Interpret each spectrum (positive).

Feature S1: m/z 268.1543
> 40 %:
93.0701 [C7H9+ (C7H13NO4 lost)], 107.0857 [C8H11+ (C6H11NO4 lost)], 139.0390 [C7H7O3+ (C7H15NO lost)]
10–40 %:
91.0543 [C7H7+ (C7H15NO4 lost)], 134.0450 [C4H8NO4+ (C10H14 lost)], 250.1434 [C14H20NO3+ (H2O lost)], 268.1550 [C14H22NO4+ precursor]
≤ 10 %:
79.0545 [C6H7+ (C8H15NO4 lost)], 81.0701 [C6H9+ (C8H13NO4 lost)], 84.0446 [C4H6NO+ (C10H16O3 lost)], 88.0394 [C3H6NO2+ (C11H16O2 lost)], 95.0493 [C6H7O+ (C8H15NO3 lost)], 105.0703, 109.0648 [C7H9O+ (C7H13NO3 lost)], 111.0443 [C6H7O2+ (C8H15NO2 lost)], 114.0551 [C5H8NO2+ (C9H14O2 lost)], 116.0344 [C4H6NO3+ (C10H16O lost)], 133.1012 [C10H13+ (C4H9NO4 lost)], 135.1169 [C10H15+ (C4H7NO4 lost)], 139.1118 [C9H15O+ (C5H7NO3 lost)], 142.0502, 146.0448, 148.0758, 151.1121 [C10H15O+ (C4H7NO3 lost)], 191.1059, 208.0972 [C11H14NO3+ (C3H8O lost)], 233.1173 [C14H17O3+ (H2O + NH3 lost)], 251.1280 [C14H19O4+ (NH3 lost)]
Annotation?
The ion is C14H22NO4+. Likely class: Carboxylic acids and derivatives. Elutes at 3.3 min.

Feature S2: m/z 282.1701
> 40 %:
93.0700 [C7H9+ (C8H15NO4 lost)], 107.0856 [C8H11+ (C7H13NO4 lost)]
10–40 %:
79.0545 [C6H7+], 84.0446 [C4H6NO+ (C11H18O3 lost)], 91.0544 [C7H7+ (C8H17NO4 lost)], 130.0500, 135.1169 [C10H15+ (C5H9NO4 lost)], 148.0606 [C5H10NO4+ (C10H14 lost)]
≤ 10 %:
81.0701, 95.0492, 102.0551 [C4H8NO2+ (C11H16O2 lost)], 105.0700, 109.0649, 282.1701 [C15H24NO4+ precursor]
Which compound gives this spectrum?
The ion is C15H24NO4+. Elutes at 3.3 min.

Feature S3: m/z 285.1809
> 40 %:
93.0700 [C7H9+ (C7H16N2O4 lost)], 114.0552 [C5H8NO2+ (C9H17NO2 lost)], 142.0501, 240.1233 [C12H18NO4+ (C2H7N lost)]
10–40 %:
84.0446 [C4H6NO+], 130.0501, 222.1124 [C12H16NO3+ (C2H9NO lost)]
≤ 10 %:
80.9478, 85.0650, 91.0543, 111.0805 [C7H11O+ (C7H14N2O3 lost)], 134.0691, 134.1750, 221.0810
What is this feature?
The ion is C14H25N2O4+. Another ion of the same compound would help confirm this. Elutes at 3.3 min.

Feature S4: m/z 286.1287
> 40 %:
128.0708 [C6H10NO2+ (C7H10O4 lost)], 144.0658 [C6H10NO3+ (C7H10O3 lost)], 156.0657 [C7H10NO3+ (C6H10O3 lost)], 208.0971 [C11H14NO3+ (C2H6O3 lost)], 222.1129 [C12H16NO3+ (CH2O2 + H2O lost)], 250.1075 [C13H16NO4+ (2 H2O lost)], 268.1185 [C13H18NO5+ (H2O lost)]
10–40 %:
84.0446 [C4H6NO+], 93.0699 [C7H9+ (C6H11NO6 lost)], 97.0651 [C6H9O+ (C7H11NO5 lost)], 98.0603 [C5H8NO+ (C8H12O5 lost)], 125.0600 [C7H9O2+ (C6H11NO4 lost)], 142.0499, 180.1025 [C10H14NO2+ (C3H6O4 lost)], 190.0859 [C11H12NO2+ (C2H8O4 lost)], 236.0918 [C12H14NO4+ (CH6O2 lost)], 241.1259, 286.1287 [C13H20NO6+ precursor]
≤ 10 %:
79.0544 [C6H7+], 114.0550 [C5H8NO2+ (C8H12O4 lost)], 121.1011 [C9H13+ (C4H7NO6 lost)], 130.0500, 133.1015 [C10H13+ (C3H7NO6 lost)], 152.0706 [C8H10NO2+ (C5H10O4 lost)], 162.0919 [C10H12NO+ (C3H8O5 lost)], 166.0863 [C9H12NO2+ (C4H8O4 lost)], 240.1236 [C12H18NO4+ (CH2O2 lost)], 269.1379
What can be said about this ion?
Likely formula C13H19NO6 ([M+H]+, ion C13H20NO6+). Elutes at 3.4 min.

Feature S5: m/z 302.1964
> 40 %:
81.0701 [C6H9+], 95.0856 [C7H11+], 137.1326 [C10H17+ (C5H11NO5 lost)], 148.0606 [C5H10NO4+ (C10H18O lost)]
10–40 %:
84.0446 [C4H6NO+], 102.0551 [C4H8NO2+], 130.0500
≤ 10 %:
79.0545, 109.1014, 114.0553, 142.0499, 146.0449, 160.0607, 284.1863, 302.1967 [C15H28NO5+ precursor]
Identity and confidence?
Likely formula C15H27NO5 ([M+H]+, ion C15H28NO5+). Likely class: Carboxylic acids and derivatives. Elutes at 3.4 min.
Chance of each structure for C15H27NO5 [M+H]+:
CC(=CCNC(CCC(=O)O)C(=O)O)CCCC(C)(C)O (in silico): 16%
something else: 84%

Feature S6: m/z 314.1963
> 40 %:
84.0447 [C4H6NO+], 93.0701 [C7H9+], 97.0651 [C6H9O+], 114.0552 [C5H8NO2+], 130.0502, 135.1170 [C10H15+ (C6H13NO5 lost)], 142.0502, 149.0963 [C10H13O+ (C6H15NO4 lost)]
10–40 %:
81.0702 [C6H9+], 83.0493 [C5H7O+], 96.0446 [C5H6NO+], 107.0856 [C8H11+], 119.0856 [C9H11+ (C7H17NO5 lost)], 126.0552 [C6H8NO2+ (C10H20O3 lost)], 137.0963 [C9H13O+ (C7H15NO4 lost)], 160.0608 [C6H10NO4+ (C10H18O lost)], 172.0607 [C7H10NO4+ (C9H18O lost)], 198.0762 [C9H12NO4+ (C7H16O lost)], 210.1125 [C11H16NO3+ (C5H12O2 lost)], 216.0870 [C9H14NO5+ (C7H14 lost)], 237.0953, 264.1598 [C15H22NO3+ (CH6O2 lost)], 278.1385, 284.1500 [C14H22NO5+ (C2H6 lost)], 296.1859 [C16H26NO4+ (H2O lost)]
≤ 10 %:
121.1014 [C9H13+ (C7H15NO5 lost)], 131.0859 [C10H11+ (C6H17NO5 lost)], 296.1497
Which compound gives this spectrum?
Likely formula C16H27NO5 ([M+H]+, ion C16H28NO5+). Likely class: Carboxylic acids and derivatives. Elutes at 3.4 min.

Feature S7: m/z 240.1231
> 40 %:
93.0700 [C7H9+ (C5H9NO4 lost)], 114.0552 [C5H8NO2+ (C7H10O2 lost)], 142.0501, 240.1234 [C12H18NO4+ precursor]
10–40 %:
84.0446 [C4H6NO+ (C8H12O3 lost)], 130.0501
≤ 10 %:
81.0703, 83.0858, 85.0650, 89.0598, 91.0544 [C7H7+ (C5H11NO4 lost)], 95.0493, 96.0447, 111.0438, 111.0806 [C7H11O+ (C5H7NO3 lost)], 133.0860, 138.0927, 166.0865 [C9H12NO2+ (C3H6O2 lost)], 182.0809, 194.0819, 198.1126, 212.0916 [C10H14NO4+ (C2H4 lost)], 216.9513, 222.0782, 222.1123 [C12H16NO3+ (H2O lost)], 223.0972, 223.1346
What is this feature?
The ion is C12H18NO4+. Likely class: Carboxylic acids and derivatives. Elutes at 3.5 min.

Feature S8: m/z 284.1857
> 40 %:
81.0701 [C6H9+], 148.0606 [C5H10NO4+ (C10H16 lost)]
10–40 %:
84.0446 [C4H6NO+], 95.0857 [C7H11+ (C8H15NO4 lost)], 102.0551 [C4H8NO2+ (C11H18O2 lost)], 130.0500
≤ 10 %:
79.0546 [C6H7+], 114.0551 [C5H8NO2+ (C10H18O2 lost)], 137.1326 [C10H17+ (C5H9NO4 lost)], 142.0501, 160.0608 [C6H10NO4+ (C9H16 lost)], 284.1859 [C15H26NO4+ precursor]
What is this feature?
[M+H]+ of N-geranyl-L-glutamic acid (C15H25NO4); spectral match. C(C=C(C)CCC=C(C)C)NC(CCC(=O)O)C(=O)O. Compound class: Organic acids and derivatives > Carboxylic acids and derivatives. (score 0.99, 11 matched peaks). Elutes at 3.5 min.

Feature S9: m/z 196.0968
> 40 %:
196.0971 [C10H14NO3+ precursor]
10–40 %:
84.0446 [C4H6NO+ (C6H8O2 lost)], 114.0551 [C5H8NO2+ (C5H6O lost)], 122.0966 [C8H12N+ (C2H2O3 lost)], 150.0916 [C9H12NO+ (CH2O2 lost)], 178.0865 [C10H12NO2+ (H2O lost)]
≤ 10 %:
79.0546, 83.0494 [C5H7O+ (C5H7NO2 lost)], 85.0648, 87.0444, 94.0654, 95.0855 [C7H11+ (C3H3NO3 lost)], 105.0701 [C8H9+ (C2H5NO3 lost)], 107.0859 [C8H11+ (C2H3NO3 lost)], 108.0810 [C7H10N+ (C3H4O3 lost)], 121.0644, 124.0759, 124.1123 [C8H14N+ (C2O3 lost)], 130.0501, 132.0809 [C9H10N+ (CH2O2 + H2O lost)], 133.0650 [C9H9O+ (CH5NO2 lost)], 136.0762 [C8H10NO+ (C2H4O2 lost)], 137.0601, 140.1073, 148.0752, 149.9617, 154.0865 [C8H12NO2+ (C2H2O lost)], 168.1021 [C9H14NO2+ (CO lost)]
Best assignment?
The ion is C10H14NO3+. Elutes at 3.5 min.

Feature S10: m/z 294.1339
> 40 %:
164.1073 [C10H14NO+ (C5H6O4 lost)], 294.1340 [C15H20NO5+ precursor]
10–40 %:
85.0286 [C4H5O2+]
≤ 10 %:
122.0601 [C7H8NO+ (C8H12O4 lost)], 123.0806, 131.0341, 165.0913, 276.1235
What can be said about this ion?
The ion is C15H20NO5+. Elutes at 3.5 min.

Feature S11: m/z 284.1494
> 40 %:
93.0701 [C7H9+ (C7H13NO5 lost)], 114.0551 [C5H8NO2+ (C9H14O3 lost)], 119.0857 [C9H11+ (C5H11NO5 lost)], 137.0963 [C9H13O+ (C5H9NO4 lost)], 142.0502
10–40 %:
81.0702 [C6H9+], 84.0446 [C4H6NO+], 107.0858 [C8H11+ (C6H11NO5 lost)], 109.0650 [C7H9O+ (C7H13NO4 lost)], 130.0501, 134.0450 [C4H8NO4+ (C10H14O lost)], 151.1120 [C10H15O+ (C4H7NO4 lost)], 248.1289 [C14H18NO3+ (2 H2O lost)], 266.1395 [C14H20NO4+ (H2O lost)], 284.1494 [C14H22NO5+ precursor]
≤ 10 %:
79.0544, 83.0493, 88.0394 [C3H6NO2+ (C11H16O3 lost)], 91.0546 [C7H7+ (C7H15NO5 lost)], 95.0493 [C6H7O+ (C8H15NO4 lost)], 95.0856 [C7H11+ (C7H11NO5 lost)], 105.0698, 109.1015 [C8H13+ (C6H9NO5 lost)], 116.0345 [C4H6NO3+ (C10H16O2 lost)], 123.1168 [C9H15+ (C5H7NO5 lost)], 125.0961 [C8H13O+ (C6H9NO4 lost)], 133.1013 [C10H13+ (C4H9NO5 lost)], 267.1219
Which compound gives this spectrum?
The ion is C14H22NO5+. Likely class: Carboxylic acids and derivatives. Elutes at 3.6 min.

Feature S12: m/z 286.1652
> 40 %:
93.0701 [C7H9+ (C7H15NO5 lost)], 107.0857 [C8H11+ (C6H13NO5 lost)], 134.0449 [C4H8NO4+ (C10H16O lost)]
10–40 %:
88.0395 [C3H6NO2+ (C11H18O3 lost)], 95.0856 [C7H11+ (C7H13NO5 lost)], 97.0650 [C6H9O+ (C8H15NO4 lost)], 109.1014 [C8H13+ (C6H11NO5 lost)], 116.0344 [C4H6NO3+ (C10H18O2 lost)], 135.1170 [C10H15+ (C4H9NO5 lost)]
≤ 10 %:
79.0545 [C6H7+], 81.0702 [C6H9+], 83.0496, 91.0543 [C7H7+ (C7H17NO5 lost)], 105.0699, 111.0807, 121.1013, 130.0499, 137.0965, 151.1120, 153.1281, 205.1218, 226.1066, 227.1398, 233.1180, 251.1279, 268.1210, 268.1500, 269.1379
What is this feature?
Likely formula C14H23NO5 ([M+H]+, ion C14H24NO5+). Elutes at 3.6 min.

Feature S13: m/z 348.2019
> 40 %:
114.0551 [C5H8NO2+], 160.0607 [C6H10NO4+ (C10H20O3 lost)]
10–40 %:
84.0446 [C4H6NO+], 142.0501
≤ 10 %:
93.0700, 96.0446, 102.0551, 107.0855, 109.1013, 130.0502, 132.0656, 141.1277 [C9H17O+], 148.0603, 282.1700, 314.1966, 316.1760, 348.2024 [C16H30NO7+ precursor]
Which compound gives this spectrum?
Likely formula C16H29NO7 ([M+H]+, ion C16H30NO7+). Likely class: Carboxylic acids and derivatives. Elutes at 3.7 min.

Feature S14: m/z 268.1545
> 40 %:
84.0447 [C4H6NO+ (C10H16O3 lost)], 114.0552 [C5H8NO2+ (C9H14O2 lost)], 121.1014 [C9H13+ (C5H9NO4 lost)], 142.0501, 268.1547 [C14H22NO4+ precursor]
10–40 %:
81.0702 [C6H9+ (C8H13NO4 lost)], 93.0701 [C7H9+ (C7H13NO4 lost)], 130.0500, 139.1121 [C9H15O+ (C5H7NO3 lost)], 250.1448 [C14H20NO3+ (H2O lost)]
≤ 10 %:
79.0542 [C6H7+ (C8H15NO4 lost)], 95.0856 [C7H11+ (C7H11NO4 lost)], 139.0756 [C8H11O2+ (C6H11NO2 lost)], 156.1257, 191.1439 [C13H19O+ (CH3NO3 lost)], 205.1210, 233.1168 [C14H17O3+ (H2O + NH3 lost)], 251.1298
Best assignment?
The ion is C14H22NO4+. Likely class: Carboxylic acids and derivatives. Elutes at 3.7 min.

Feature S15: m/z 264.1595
> 40 %:
135.1169 [C10H15+ (C5H7NO3 lost)], 264.1597 [C15H22NO3+ precursor]
10–40 %:
84.0446 [C4H6NO+ (C11H16O2 lost)], 93.0700 [C7H9+ (C8H13NO3 lost)], 107.0856 [C8H11+ (C7H11NO3 lost)], 114.0551 [C5H8NO2+ (C10H14O lost)], 130.0500, 142.0500
≤ 10 %:
91.0545
Best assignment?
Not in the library, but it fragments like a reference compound (CC1=C(CN2CCCC2C(=O)O)C(C)(C)CC=C1) offset by +13.9793 = +O -H2. That gives C15H21NO3 ([M+H]+). Likely change: CH2 oxidized to a carbonyl. The scaffold is a hypothesis. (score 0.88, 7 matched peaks). Elutes at 3.7 min.

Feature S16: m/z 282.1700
> 40 %:
114.0551 [C5H8NO2+ (C10H16O2 lost)], 135.1169 [C10H15+ (C5H9NO4 lost)], 142.0501, 153.1275 [C10H17O+ (C5H7NO3 lost)], 282.1703 [C15H24NO4+ precursor]
10–40 %:
84.0446 [C4H6NO+ (C11H18O3 lost)], 93.0700 [C7H9+ (C8H15NO4 lost)], 107.0856 [C8H11+ (C7H13NO4 lost)], 130.0500, 141.1275 [C9H17O+ (C6H7NO3 lost)]
≤ 10 %:
79.0544, 81.0701 [C6H9+], 91.0543, 95.0855, 96.0445, 97.0648, 109.1013 [C8H13+ (C7H11NO4 lost)], 123.1169 [C9H15+ (C6H9NO4 lost)], 127.1118, 212.1282, 264.1595 [C15H22NO3+ (H2O lost)]
Identity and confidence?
The ion is C15H24NO4+. Elutes at 3.8 min.

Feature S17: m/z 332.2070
> 40 %:
114.0551 [C5H8NO2+], 160.0607 [C6H10NO4+ (C10H20O2 lost)]
10–40 %:
84.0446 [C4H6NO+], 109.1013 [C8H13+], 142.0500
≤ 10 %:
96.0444, 102.0551, 127.1119 [C8H15O+], 130.0496, 132.0658, 135.1170, 153.1278, 300.1811 [C15H26NO5+ (CH4O lost)], 332.2076 [C16H30NO6+ precursor]
Best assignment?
Likely formula C16H29NO6 ([M+H]+, ion C16H30NO6+). Likely class: Carboxylic acids and derivatives. Elutes at 3.8 min.

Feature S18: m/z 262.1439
> 40 %:
84.0446 [C4H6NO+ (C11H14O2 lost)], 133.1013 [C10H13+ (C5H7NO3 lost)], 262.1442 [C15H20NO3+ precursor]
10–40 %:
98.0601 [C5H8NO+ (C10H12O2 lost)], 105.0700 [C8H9+ (C7H11NO3 lost)], 149.0964 [C10H13O+ (C5H7NO2 lost)], 151.1118 [C10H15O+ (C5H5NO2 lost)], 166.0866 [C9H12NO2+ (C6H8O lost)], 206.1543 [C13H20NO+ (C2O2 lost)], 234.1493 [C14H20NO2+ (CO lost)]
≤ 10 %:
81.0701, 91.0544 [C7H7+ (C8H13NO3 lost)], 93.0700, 95.0493, 107.0856, 109.0648 [C7H9O+ (C8H11NO2 lost)], 109.1014, 114.0549, 121.1011, 123.1170 [C9H15+ (C6H5NO3 lost)], 126.0551, 130.0502, 131.0854 [C10H11+ (C5H9NO3 lost)], 142.0499, 150.0912, 164.1072 [C10H14NO+ (C5H6O2 lost)], 178.0860 [C10H12NO2+ (C5H8O lost)], 216.1384
What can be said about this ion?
The ion is C15H20NO3+. Elutes at 3.9 min.

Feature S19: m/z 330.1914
> 40 %:
128.0707 [C6H10NO2+], 148.0606 [C5H10NO4+ (C11H18O2 lost)], 174.0762 [C7H12NO4+ (C9H16O2 lost)]
10–40 %:
83.0858 [C6H11+], 84.0446 [C4H6NO+], 114.0551 [C5H8NO2+], 127.0926, 130.0500, 156.0657 [C7H10NO3+ (C9H18O3 lost)]
≤ 10 %:
81.0700 [C6H9+], 97.0648, 97.1013 [C7H13+], 98.0602 [C5H8NO+], 101.0769, 102.0550 [C4H8NO2+], 113.0769, 126.0551 [C6H8NO2+], 137.1322 [C10H17+ (C6H11NO6 lost)], 144.0660 [C6H10NO3+ (C10H18O3 lost)], 146.0625, 146.0814 [C6H12NO3+ (C10H16O3 lost)], 165.0914, 183.1014, 186.0758, 204.0867 [C8H14NO5+ (C8H14O lost)], 266.1927, 312.1993, 330.1915 [C16H28NO6+ precursor]
What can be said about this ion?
The ion is C16H28NO6+. Elutes at 3.9 min.

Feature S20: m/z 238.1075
> 40 %:
109.0649 [C7H9O+ (C5H7NO3 lost)], 130.0500
10–40 %:
84.0446 [C4H6NO+ (C8H10O3 lost)], 91.0543 [C7H7+ (C5H9NO4 lost)], 114.0551 [C5H8NO2+ (C7H8O2 lost)], 142.0500, 220.0970 [C12H14NO3+ (H2O lost)], 238.1077 [C12H16NO4+ precursor]
≤ 10 %:
79.0544, 81.0700 [C6H9+ (C6H7NO4 lost)], 97.0647, 127.0757, 136.0760, 174.0916, 178.0866, 192.1018 [C11H14NO2+ (CH2O2 lost)]
Which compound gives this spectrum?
The ion is C12H16NO4+. Likely class: Carboxylic acids and derivatives. Elutes at 3.9 min.

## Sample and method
Mass spectrometer: Q Exactive
Run type: standard
Material: L-NGG
Method: Q Exactive LC-MS
Title: 220420 PlumesBlooms EnvMetabOrbi
